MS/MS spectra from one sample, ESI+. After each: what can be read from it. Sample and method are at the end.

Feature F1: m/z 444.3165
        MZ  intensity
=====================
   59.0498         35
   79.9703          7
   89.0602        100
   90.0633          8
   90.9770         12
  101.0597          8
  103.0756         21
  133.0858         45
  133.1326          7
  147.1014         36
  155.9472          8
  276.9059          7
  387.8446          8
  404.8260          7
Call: Likely formula C20H42O9 ([M+NH4]+, ion C20H46NO9+). Estimated probability 0.96. Retention time: 3.1 min.
Peak formulas, by exact mass: 59.0498 = C3H7O+; 89.0602 = C4H9O2+; 101.0597 = C5H9O2+; 103.0756 = C5H11O2+; 133.0858 = C6H13O3+; 147.1014 = C7H15O3+

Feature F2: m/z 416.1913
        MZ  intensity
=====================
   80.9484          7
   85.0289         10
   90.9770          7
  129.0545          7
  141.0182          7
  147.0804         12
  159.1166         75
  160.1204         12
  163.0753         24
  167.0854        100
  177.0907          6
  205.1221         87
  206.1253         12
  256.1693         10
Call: Likely formula C19H26O9 ([M+NH4]+, ion C19H30NO9+). Estimated probability 0.92. Retention time: 3.2 min.
Peak formulas, by exact mass: 85.0289 = C4H5O2+; 129.0545 = C6H9O3+; 141.0182 = C6H5O4+; 147.0804 = C10H11O+; 159.1166 = C12H15+; 163.0753 = C10H11O2+; 167.0854 = C13H11+; 177.0907 = C11H13O2+; 205.1221 = C13H17O2+; 256.1693 = C17H22NO+

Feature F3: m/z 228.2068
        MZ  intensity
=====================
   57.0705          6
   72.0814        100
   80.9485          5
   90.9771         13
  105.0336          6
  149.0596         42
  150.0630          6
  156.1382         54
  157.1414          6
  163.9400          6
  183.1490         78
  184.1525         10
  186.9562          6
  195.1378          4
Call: Ion formula C12H26N3O+; adduct and structure open. Estimated probability 0.92. Retention time: 3.2 min.
Peak formulas, by exact mass: 57.0705 = C4H9+; 72.0814 = C4H10N+; 105.0336 = C7H5O+; 156.1382 = C9H18NO+ loss of C3H8N2; 183.1490 = C10H19N2O+ loss of C2H7N

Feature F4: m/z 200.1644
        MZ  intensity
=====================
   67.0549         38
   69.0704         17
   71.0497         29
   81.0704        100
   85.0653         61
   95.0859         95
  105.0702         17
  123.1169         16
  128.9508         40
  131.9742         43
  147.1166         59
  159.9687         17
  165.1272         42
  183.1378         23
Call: Ion formula C11H22NO2+; adduct and structure open. Estimated probability 0.96. Retention time: 3.4 min.
Peak formulas, by exact mass: 67.0549 = C5H7+; 69.0704 = C5H9+; 71.0497 = C4H7O+; 81.0704 = C6H9+; 85.0653 = C5H9O+; 95.0859 = C7H11+; 105.0702 = C8H9+ loss of C3H13NO2; 123.1169 = C9H15+ loss of C2H7NO2; 147.1166 = C11H15+ loss of 2 H2O + NH3; 165.1272 = C11H17O+ loss of H2O + NH3; 183.1378 = C11H19O2+ loss of NH3

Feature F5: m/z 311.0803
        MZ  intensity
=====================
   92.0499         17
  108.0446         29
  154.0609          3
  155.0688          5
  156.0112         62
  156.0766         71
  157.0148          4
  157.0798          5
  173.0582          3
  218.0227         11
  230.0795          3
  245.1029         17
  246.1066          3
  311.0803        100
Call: Level 2: Sulfadimethoxine | C12H14N4O4S | [M+H]+ | COc1cc(NS(=O)(=O)c2ccc(N)cc2)nc(OC)n1 The isomer Sulfadoxine (COc1ncnc(NS(=O)(=O)c2ccc(N)cc2)c1OC) fits about as well. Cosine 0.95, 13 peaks. Retention time: 3.4 min.
Peak formulas, by exact mass: 92.0499 = C6H6N+; 108.0446 = C6H6NO+; 154.0609 = C6H8N3O2+; 156.0112 = C6H6NO2S+; 156.0766 = C6H10N3O2+; 218.0227 = C6H8N3O4S+ loss of C6H7N; 245.1029 = C12H13N4O2+ loss of H2O2S; 311.0803 = C12H15N4O4S+ (precursor)

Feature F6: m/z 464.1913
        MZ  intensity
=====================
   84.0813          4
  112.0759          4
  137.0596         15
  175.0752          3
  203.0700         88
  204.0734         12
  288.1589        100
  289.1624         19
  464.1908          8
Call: Likely formula C23H29NO9 ([M+H]+, ion C23H30NO9+). Class: Organooxygen compounds. Estimated probability 0.98. Retention time: 3.3 min.
Peak formulas, by exact mass: 112.0759 = C6H10NO+; 137.0596 = C8H9O2+; 203.0700 = C12H11O3+; 288.1589 = C17H22NO3+; 464.1908 = C23H30NO9+ (precursor)
Structure candidates for C23H29NO9 [M+H]+, most likely first: COc1cc(C=CC=CC(=O)N2CCCCC2)ccc1OC1OC(C(=O)O)C(O)C(O)C1O (in silico), p=0.21; COc1ccc(C=CC=CC(=O)N2CCCCC2)cc1OC1OC(C(=O)O)C(O)C(O)C1O (in silico), p=0.03; none of these, p=0.76

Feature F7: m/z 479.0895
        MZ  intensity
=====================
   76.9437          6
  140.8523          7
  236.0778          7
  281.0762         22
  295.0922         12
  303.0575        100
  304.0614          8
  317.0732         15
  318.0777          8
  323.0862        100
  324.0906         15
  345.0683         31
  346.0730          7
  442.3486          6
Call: Not annotated. Retention time: 3.0 min.

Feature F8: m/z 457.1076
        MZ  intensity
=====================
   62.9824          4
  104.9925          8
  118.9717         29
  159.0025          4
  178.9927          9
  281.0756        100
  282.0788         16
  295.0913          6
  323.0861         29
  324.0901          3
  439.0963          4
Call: No annotation. Retention time: 3.0 min.

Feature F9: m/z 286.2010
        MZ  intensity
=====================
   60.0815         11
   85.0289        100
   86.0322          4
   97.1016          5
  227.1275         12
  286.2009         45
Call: Ion formula C15H28NO4+; adduct and structure open. Estimated probability 1.00. Retention time: 3.1 min.
Peak formulas, by exact mass: 60.0815 = C3H10N+; 85.0289 = C4H5O2+; 97.1016 = C7H13+; 227.1275 = C12H19O4+ loss of C3H9N; 286.2009 = C15H28NO4+ (precursor)

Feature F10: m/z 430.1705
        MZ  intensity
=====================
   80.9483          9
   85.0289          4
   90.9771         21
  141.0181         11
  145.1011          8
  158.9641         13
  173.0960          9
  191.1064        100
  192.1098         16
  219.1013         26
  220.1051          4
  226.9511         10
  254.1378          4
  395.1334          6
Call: Likely formula C19H24O10 ([M+NH4]+, ion C19H28NO10+). Estimated probability 0.97. Retention time: 3.1 min.
Peak formulas, by exact mass: 141.0181 = C6H5O4+; 145.1011 = C11H13+; 173.0960 = C12H13O+; 191.1064 = C12H15O2+; 219.1013 = C13H15O3+; 395.1334 = C19H23O9+ loss of H2O + NH3

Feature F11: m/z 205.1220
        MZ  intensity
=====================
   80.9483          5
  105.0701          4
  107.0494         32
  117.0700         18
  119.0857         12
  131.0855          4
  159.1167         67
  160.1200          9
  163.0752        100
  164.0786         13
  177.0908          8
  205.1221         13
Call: Ion formula C13H17O2+; adduct and structure open. Estimated probability 1.00. Retention time: 3.4 min.
Peak formulas, by exact mass: 107.0494 = C7H7O+ loss of C6H10O; 117.0700 = C9H9+ loss of C4H8O2; 119.0857 = C9H11+ loss of C4H6O2; 131.0855 = C10H11+ loss of C3H6O2; 159.1167 = C12H15+ loss of CH2O2; 163.0752 = C10H11O2+ loss of C3H6; 177.0908 = C11H13O2+ loss of C2H4; 205.1221 = C13H17O2+ (precursor)

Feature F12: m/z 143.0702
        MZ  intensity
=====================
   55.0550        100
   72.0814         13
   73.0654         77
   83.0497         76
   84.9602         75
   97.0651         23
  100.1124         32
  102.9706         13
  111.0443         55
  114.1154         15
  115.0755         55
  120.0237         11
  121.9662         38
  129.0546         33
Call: Ion formula C7H11O3+; adduct and structure open. Possibly formed in the source. Estimated probability 0.99. Retention time: 3.2 min.
Peak formulas, by exact mass: 55.0550 = C4H7+ loss of C3H4O3; 73.0654 = C4H9O+ loss of C3H2O2; 83.0497 = C5H7O+ loss of C2H4O2; 97.0651 = C6H9O+ loss of CH2O2; 111.0443 = C6H7O2+ loss of CH4O; 115.0755 = C6H11O2+ loss of CO; 129.0546 = C6H9O3+ loss of CH2

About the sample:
Organism or sample type: Homo sapiens
Mass spectrometer: Q Exactive
Material: blood plasma
Study: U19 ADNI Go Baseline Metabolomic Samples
